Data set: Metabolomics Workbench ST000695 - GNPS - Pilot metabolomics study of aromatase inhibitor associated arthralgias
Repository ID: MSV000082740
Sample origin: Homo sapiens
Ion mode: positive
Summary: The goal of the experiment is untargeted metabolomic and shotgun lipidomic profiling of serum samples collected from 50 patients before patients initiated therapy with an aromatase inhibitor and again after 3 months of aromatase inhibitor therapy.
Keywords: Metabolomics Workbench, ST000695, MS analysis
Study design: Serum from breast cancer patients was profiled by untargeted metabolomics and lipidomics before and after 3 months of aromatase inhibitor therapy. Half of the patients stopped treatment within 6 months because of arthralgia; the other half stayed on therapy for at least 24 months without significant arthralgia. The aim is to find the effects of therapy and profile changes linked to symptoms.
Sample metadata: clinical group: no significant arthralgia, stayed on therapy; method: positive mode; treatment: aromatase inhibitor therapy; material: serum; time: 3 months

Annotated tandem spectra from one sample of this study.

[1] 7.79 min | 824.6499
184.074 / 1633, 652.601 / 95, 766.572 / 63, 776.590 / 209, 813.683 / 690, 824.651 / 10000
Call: Assigned ions: 776.590 C46H83NO6P+, 652.601 C44H78NO2+, 184.074 C5H15NO4P+. [M+H]+ of PC O-40:4, C48H90NO7P (rule-based lipid annotation).

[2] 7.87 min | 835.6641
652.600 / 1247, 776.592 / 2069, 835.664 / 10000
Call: [M+Na]+ of SM 42:2;O2, C47H93N2O6P.

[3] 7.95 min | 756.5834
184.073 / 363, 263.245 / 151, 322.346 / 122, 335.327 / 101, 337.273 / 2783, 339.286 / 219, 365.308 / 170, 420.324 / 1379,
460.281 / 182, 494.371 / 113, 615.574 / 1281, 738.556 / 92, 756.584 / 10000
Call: Fragment formulas: 420.324 C22H47NO4P+, 337.273 C21H37O3+. The ion is C43H83NO7P+. Class: Glycerophospholipids.

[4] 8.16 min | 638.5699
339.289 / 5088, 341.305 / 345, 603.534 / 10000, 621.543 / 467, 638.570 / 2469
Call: Fragment formulas: 603.534 C39H71O4+, 339.289 C21H39O3+. DG 18:1_18:1, C39H72O5, [M+NH4]+; diacylglycerol by its class-specific fragments.

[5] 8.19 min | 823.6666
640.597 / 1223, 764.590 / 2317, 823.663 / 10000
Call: [M+Na]+ of SM 41:1;O2, C46H93N2O6P.

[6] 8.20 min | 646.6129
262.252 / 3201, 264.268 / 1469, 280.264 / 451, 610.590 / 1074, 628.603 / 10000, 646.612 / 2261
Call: Fragments: 628.603 C42H78NO2+, 610.590 C42H76NO+, 280.264 C18H34NO+, 264.268 C18H34N+, 262.252 C18H32N+. Ion C42H80NO3+, likely [M+H]+ of C42H79NO3; structure open. Class: Sphingolipids.

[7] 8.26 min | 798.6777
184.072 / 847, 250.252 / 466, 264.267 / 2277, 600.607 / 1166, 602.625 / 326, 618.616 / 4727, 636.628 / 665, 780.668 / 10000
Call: Fragments: 780.668 C47H90NO7+, 618.616 C41H80NO2+, 264.267 C18H34N+. Ion C47H92NO8+, likely [M+H]+ of C47H91NO8; structure open. Class: Sphingolipids.

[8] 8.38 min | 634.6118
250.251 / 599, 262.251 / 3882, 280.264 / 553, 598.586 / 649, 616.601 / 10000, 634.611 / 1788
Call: Assigned ions: 616.601 C41H78NO2+, 280.264 C18H34NO+, 262.251 C18H32N+. Ion C41H80NO3+, likely [M+H]+ of C41H79NO3; structure open.

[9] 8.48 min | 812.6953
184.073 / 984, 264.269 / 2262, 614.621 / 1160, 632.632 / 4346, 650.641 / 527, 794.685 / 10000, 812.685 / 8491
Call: Fragments: 794.685 C48H92NO7+, 632.632 C42H82NO2+, 264.269 C18H34N+. Ion C48H94NO8+, likely [M+H]+ of C48H93NO8; structure open. Class: Sphingolipids.

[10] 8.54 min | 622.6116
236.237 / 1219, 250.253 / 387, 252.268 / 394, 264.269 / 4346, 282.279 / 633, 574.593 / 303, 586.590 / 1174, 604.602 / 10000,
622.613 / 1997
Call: Main product ions: 604.602 C40H78NO2+, 264.269 C18H34N+, 236.237 C16H30N+. ceramide; Cer 18:1;O2/22:0; C40H79NO3; [M+H]+.

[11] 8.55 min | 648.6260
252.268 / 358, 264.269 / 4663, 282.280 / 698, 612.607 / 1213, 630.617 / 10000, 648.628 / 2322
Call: Assigned ions: 630.617 C42H80NO2+, 612.607 C42H78NO+, 282.280 C18H36NO+, 264.269 C18H34N+. Cer 18:1;O2/24:1, C42H81NO3, [M+H]+; ceramide by its class-specific fragments.

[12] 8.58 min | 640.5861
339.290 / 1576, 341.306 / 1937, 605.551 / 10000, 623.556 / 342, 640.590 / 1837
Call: Main product ions: 605.551 C39H73O4+, 341.306 C21H41O3+, 339.290 C21H39O3+. Ion C39H78NO5+, likely [M+NH4]+ of C39H74O5; structure open. Class: Glycerolipids.

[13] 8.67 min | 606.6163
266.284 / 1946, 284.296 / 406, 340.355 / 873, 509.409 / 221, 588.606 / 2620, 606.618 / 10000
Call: Fragments: 588.606 C40H78NO+, 266.284 C18H36N+. The ion is C40H80NO2+. Class: Sphingolipids.
Candidates for C40H79NO2 [M+H]+, with the chance of each: N-[(E,2S,3R)-3-hydroxyoctadec-4-en-2-yl]docosanamide, CCCCCCCCCCCCCC=CC(O)C(C)NC(=O)CCCCCCCCCCCCCCCCCCCCC, p=0.43 | CCCCCCCCCCCCCC=CC(O)CCNC(=O)CCCCCCCCCCCCCCCCCCCCC (in silico), p=0.03 | CCCCCCCCCCCCCC=CCC(CO)NC(=O)CCCCCCCCCCCCCCCCCCCCC (in silico), p=0.03 | none of these, p=0.51

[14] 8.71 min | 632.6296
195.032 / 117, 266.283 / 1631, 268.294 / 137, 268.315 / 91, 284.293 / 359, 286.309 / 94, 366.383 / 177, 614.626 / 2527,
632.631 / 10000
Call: Main product ions: 614.626 C42H80NO+, 284.293 C18H38NO+, 266.283 C18H36N+. The ion is C42H82NO2+.
Candidates for C42H81NO2 [M+H]+, with the chance of each: N-[(E,2S,3R)-3-hydroxyoctadec-4-en-2-yl]tetracos-15-enamide, CCCCCCCCC=CCCCCCCCCCCCCCC(=O)NC(C)C(O)C=CCCCCCCCCCCCCC, p=0.30 | CCCCCCCCC=CCCCCCCCCCCCCCC(=O)NCCC(O)C=CCCCCCCCCCCCCC (in silico), p=0.03 | N-[(E,2R)-1-hydroxyoctadec-4-en-2-yl]tetracos-15-enamide, CCCCCCCCC=CCCCCCCCCCCCCCC(=O)NC(CO)CC=CCCCCCCCCCCCCC, p=0.03 | none of these, p=0.64

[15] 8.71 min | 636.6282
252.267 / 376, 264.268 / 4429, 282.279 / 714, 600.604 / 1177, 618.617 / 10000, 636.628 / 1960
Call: Peaks explained: 618.617 C41H80NO2+, 600.604 C41H78NO+, 282.279 C18H36NO+, 264.268 C18H34N+. Fragments are those of a ceramide. Mass fits Cer 18:1;O2/23:0, C41H81NO3, as [M+H]+.

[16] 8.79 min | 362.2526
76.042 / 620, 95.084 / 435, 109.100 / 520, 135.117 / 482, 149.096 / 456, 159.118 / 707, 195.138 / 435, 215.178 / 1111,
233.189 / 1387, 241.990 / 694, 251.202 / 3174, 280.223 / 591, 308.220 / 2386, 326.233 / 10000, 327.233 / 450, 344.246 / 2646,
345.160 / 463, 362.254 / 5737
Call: Fragment formulas: 326.233 C18H32NO4+, 251.202 C16H27O2+. Ion C18H36NO6+, likely [M+H]+ of C18H35NO6; structure open. Class: Carboxylic acids and derivatives.
Candidates for C18H35NO6 [M+H]+, with the chance of each: O=C(O)CNC(=O)CCCCCCCC(O)C(O)CCCCCCO (in silico), p=0.19 | none of these, p=0.81

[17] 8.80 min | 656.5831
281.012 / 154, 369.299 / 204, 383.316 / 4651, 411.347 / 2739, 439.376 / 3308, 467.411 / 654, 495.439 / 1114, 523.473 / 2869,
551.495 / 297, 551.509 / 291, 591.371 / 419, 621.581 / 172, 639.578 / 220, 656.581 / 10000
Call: Fragments: 523.473 C33H63O4+, 439.376 C27H51O4+, 411.347 C25H47O4+, 383.316 C23H43O4+. Level 3: TG 36:0 | C39H74O6 | [M+NH4]+. Sum composition; the individual chains are not resolved.

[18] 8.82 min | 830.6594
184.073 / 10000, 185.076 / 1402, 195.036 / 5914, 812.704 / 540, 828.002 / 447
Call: Level 3: PC 39:1 | C47H92NO8P | [M+H]+.

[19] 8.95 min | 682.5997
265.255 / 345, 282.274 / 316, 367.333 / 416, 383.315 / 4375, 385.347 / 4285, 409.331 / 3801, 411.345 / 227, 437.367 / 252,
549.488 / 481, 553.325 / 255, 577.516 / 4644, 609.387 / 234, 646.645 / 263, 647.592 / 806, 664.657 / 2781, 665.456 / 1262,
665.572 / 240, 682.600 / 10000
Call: Fragments: 577.516 C37H69O4+, 549.488 C35H65O4+, 409.331 C25H45O4+, 383.315 C23H43O4+. Level 3: TG 38:1 | C41H76O6 | [M+NH4]+.

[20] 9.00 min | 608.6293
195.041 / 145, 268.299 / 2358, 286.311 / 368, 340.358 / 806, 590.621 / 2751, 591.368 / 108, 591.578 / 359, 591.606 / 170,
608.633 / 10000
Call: Fragments: 591.606 C40H79O2+, 590.621 C40H80NO+, 340.358 C22H46NO+, 286.311 C18H40NO+, 268.299 C18H38N+. Ion C40H82NO2+, likely [M+H]+ of C40H81NO2; structure open. Class: Fatty Acyls.
Candidates for C40H81NO2 [M+H]+, with the chance of each: N-[(2S,3R)-3-hydroxyoctadecan-2-yl]docosanamide, CCCCCCCCCCCCCCCCCCCCCC(=O)NC(C)C(O)CCCCCCCCCCCCCCC, p=0.30 | CCCCCCCCCCCCCCCCCCCCCC(=O)NC(CO)CCCCCCCCCCCCCCCC (in silico), p=0.05 | none of these, p=0.65

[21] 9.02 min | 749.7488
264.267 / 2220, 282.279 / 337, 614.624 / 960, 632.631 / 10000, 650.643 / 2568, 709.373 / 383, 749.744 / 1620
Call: Assigned ions: 650.643 C42H84NO3+, 632.631 C42H82NO2+. [M+NH4]+ of Cer 48:2;O2, C48H93NO3.

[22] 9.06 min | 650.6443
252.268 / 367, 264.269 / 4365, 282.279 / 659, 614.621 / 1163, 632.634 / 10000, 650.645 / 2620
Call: Fragment formulas: 632.634 C42H82NO2+, 264.269 C18H34N+. [M+H]+ of Cer 18:1;O2/24:0, C42H83NO3 (rule-based lipid annotation). Possibly an in-source product of 21.

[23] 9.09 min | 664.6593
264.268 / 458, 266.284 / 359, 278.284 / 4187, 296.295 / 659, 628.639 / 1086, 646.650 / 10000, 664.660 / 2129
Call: Peaks explained: 646.650 C43H84NO2+, 278.284 C19H36N+. Ion C43H86NO3+, likely [M+H]+ of C43H85NO3; structure open. Class: Sphingolipids.

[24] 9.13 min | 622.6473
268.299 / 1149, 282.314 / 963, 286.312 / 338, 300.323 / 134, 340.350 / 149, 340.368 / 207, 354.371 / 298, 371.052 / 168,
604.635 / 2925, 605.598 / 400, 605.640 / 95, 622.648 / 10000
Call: Peaks explained: 604.635 C41H82NO+, 282.314 C19H40N+, 268.299 C18H38N+. Ion C41H84NO2+, likely [M+H]+ of C41H83NO2; structure open.
Candidates for C41H83NO2 [M+H]+, with the chance of each: CCCCCCCCCCCCCCCCCCCCCCC(=O)NC(C)C(O)CCCCCCCCCCCCCCC (in silico), p=0.11 | none of these, p=0.89

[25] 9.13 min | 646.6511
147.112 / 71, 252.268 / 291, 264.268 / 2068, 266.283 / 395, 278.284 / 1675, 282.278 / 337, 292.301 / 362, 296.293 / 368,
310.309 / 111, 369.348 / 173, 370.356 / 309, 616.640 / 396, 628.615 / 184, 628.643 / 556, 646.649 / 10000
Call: Fragments: 628.643 C43H82NO+, 616.640 C42H82NO+, 278.284 C19H36N+, 264.268 C18H34N+. The ion is C43H84NO2+. Class: Sphingolipids.

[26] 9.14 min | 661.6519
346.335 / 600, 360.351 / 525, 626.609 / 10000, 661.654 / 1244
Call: Unassigned.

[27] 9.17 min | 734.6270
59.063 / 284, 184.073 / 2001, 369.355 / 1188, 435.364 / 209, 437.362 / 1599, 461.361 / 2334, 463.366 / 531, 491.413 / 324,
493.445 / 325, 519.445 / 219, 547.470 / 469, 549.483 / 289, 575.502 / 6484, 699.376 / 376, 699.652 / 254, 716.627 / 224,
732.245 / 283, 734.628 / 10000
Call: Assigned ions: 575.502 C37H67O4+, 461.361 C29H49O4+, 437.362 C27H49O4+, 369.355 C27H45+. Level 3: TG 42:3 | C45H80O6 | [M+NH4]+.

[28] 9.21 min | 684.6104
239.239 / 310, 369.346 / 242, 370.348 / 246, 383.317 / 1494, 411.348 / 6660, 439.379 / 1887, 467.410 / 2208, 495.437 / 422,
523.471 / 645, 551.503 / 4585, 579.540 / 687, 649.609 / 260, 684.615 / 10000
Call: Fragment formulas: 551.503 C35H67O4+, 467.410 C29H55O4+, 411.348 C25H47O4+. [M+NH4]+ of TG 38:0, C41H78O6 (rule-based lipid annotation).

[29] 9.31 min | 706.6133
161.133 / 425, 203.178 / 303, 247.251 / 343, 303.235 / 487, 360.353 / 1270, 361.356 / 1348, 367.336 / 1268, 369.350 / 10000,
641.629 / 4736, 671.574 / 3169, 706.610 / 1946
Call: Assigned ions: 671.574 C47H75O2+, 369.350 C27H45+. [M+NH4]+ of CE 20:4;O, C47H76O3.
